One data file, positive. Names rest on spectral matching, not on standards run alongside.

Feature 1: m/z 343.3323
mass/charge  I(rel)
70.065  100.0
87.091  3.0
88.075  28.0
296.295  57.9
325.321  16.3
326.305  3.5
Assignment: Likely formula C20H42N2O2 ([M+H]+, ion C20H43N2O2+). Confidence 0.89. Retention time: 564 s.
Peaks: 325.321 C20H41N2O+ loss of H2O; 296.295 C19H38NO+ loss of CH5NO; 88.075 C4H10NO+; 70.065 C4H8N+

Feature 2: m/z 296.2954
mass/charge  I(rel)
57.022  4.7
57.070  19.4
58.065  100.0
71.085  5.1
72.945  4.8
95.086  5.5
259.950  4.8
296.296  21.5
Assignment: Ion formula C19H38NO+; adduct and structure open. Confidence 1.00. Retention time: 564 s.
Peaks: 296.296 C19H38NO+ precursor; 95.086 C7H11+; 71.085 C5H11+; 58.065 C3H8N+; 57.070 C4H9+

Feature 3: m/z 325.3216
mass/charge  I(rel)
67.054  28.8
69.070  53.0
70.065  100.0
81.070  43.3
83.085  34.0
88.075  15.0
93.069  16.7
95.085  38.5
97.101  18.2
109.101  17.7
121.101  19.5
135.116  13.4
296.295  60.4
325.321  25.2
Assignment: Best ion formula, uncertain: C20H41N2O+. Confidence 0.88. May be an in-source fragment of scan 1. Retention time: 564 s.
Peaks: 325.321 C20H41N2O+ precursor; 296.295 C19H38NO+ loss of CH3N; 135.116 C10H15+; 121.101 C9H13+; 109.101 C8H13+; 97.101 C7H13+; 95.085 C7H11+; 93.069 C7H9+; 88.075 C4H10NO+; 83.085 C6H11+; 81.070 C6H9+; 70.065 C4H8N+; 69.070 C5H9+; 67.054 C5H7+

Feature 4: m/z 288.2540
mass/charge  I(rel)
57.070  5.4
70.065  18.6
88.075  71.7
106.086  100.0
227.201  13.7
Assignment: Putatively Lauryl diethanolamide (C16H33NO3, [M+H]+): CCCCCCCCCCCC(=O)N(CCO)CCO Chain, branch and double-bond positions are not determined. Class: Lipids and lipid-like molecules / Fatty Acyls. Retention time: 564 s.
Peaks: 227.201 C14H27O2+ loss of C2H7NO; 106.086 C4H12NO2+; 88.075 C4H10NO+; 70.065 C4H8N+; 57.070 C4H9+

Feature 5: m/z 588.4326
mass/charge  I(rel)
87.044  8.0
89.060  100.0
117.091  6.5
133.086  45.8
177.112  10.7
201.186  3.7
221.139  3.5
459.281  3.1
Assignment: Likely formula C28H58O11 ([M+NH4]+, ion C28H62NO11+). Likely class: Organooxygen compounds. Confidence 0.97. Retention time: 561 s.
Peaks: 177.112 C8H17O4+; 117.091 C6H13O2+; 89.060 C4H9O2+; 87.044 C4H7O2+
Candidates for C28H58O11 [M+NH4]+, with the chance of each: CCCCCCCCOCCOCCOCCOCCOCCOCCOCCOCCOCCOCCO (0.35); CCCCC(CC)COCCOCCOCCOCCOCCOCCOCCOCCOCCOCCO (0.07); none of these (0.58)

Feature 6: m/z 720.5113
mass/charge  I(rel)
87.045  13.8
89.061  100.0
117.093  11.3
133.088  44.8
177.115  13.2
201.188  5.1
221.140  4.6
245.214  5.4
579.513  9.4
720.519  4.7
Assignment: No confident match or formula. Retention time: 562 s.

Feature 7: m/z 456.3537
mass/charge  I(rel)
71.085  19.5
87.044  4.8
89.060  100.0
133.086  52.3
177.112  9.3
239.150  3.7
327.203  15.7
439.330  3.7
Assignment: Likely formula C22H46O8 ([M+NH4]+, ion C22H50NO8+). Likely class: Organooxygen compounds. Confidence 1.00. Retention time: 560 s.
Peaks: 177.112 C8H17O4+; 89.060 C4H9O2+; 87.044 C4H7O2+; 71.085 C5H11+
Candidates for C22H46O8 [M+NH4]+, with the chance of each: CCCCCCCCOCCOCCOCCOCCOCCOCCOCCO (0.47); CCCCC(CC)COCCOCCOCCOCCOCCOCCOCCO (0.09); none of these (0.44)

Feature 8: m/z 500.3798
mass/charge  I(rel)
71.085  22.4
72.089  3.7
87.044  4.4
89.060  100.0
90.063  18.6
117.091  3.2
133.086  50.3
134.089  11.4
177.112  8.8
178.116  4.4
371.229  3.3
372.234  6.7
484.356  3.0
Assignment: Likely formula C24H50O9 ([M+NH4]+, ion C24H54NO9+). Likely class: Organooxygen compounds. Confidence 0.96. Retention time: 560 s.
Peaks: 177.112 C8H17O4+; 89.060 C4H9O2+; 87.044 C4H7O2+; 71.085 C5H11+
Candidates for C24H50O9 [M+NH4]+, with the chance of each: CCCCCCCCOCCOCCOCCOCCOCCOCCOCCOCCO (0.30); CCCCC(CC)COCCOCCOCCOCCOCCOCCOCCOCCO (0.03); none of these (0.67)

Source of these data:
Sample origin: Burkholderia
MS platform: Orbitrap ID-X
Extract: methanol pellet extraction
Method: Orbitrap ID-X LC-MS/MS
Study: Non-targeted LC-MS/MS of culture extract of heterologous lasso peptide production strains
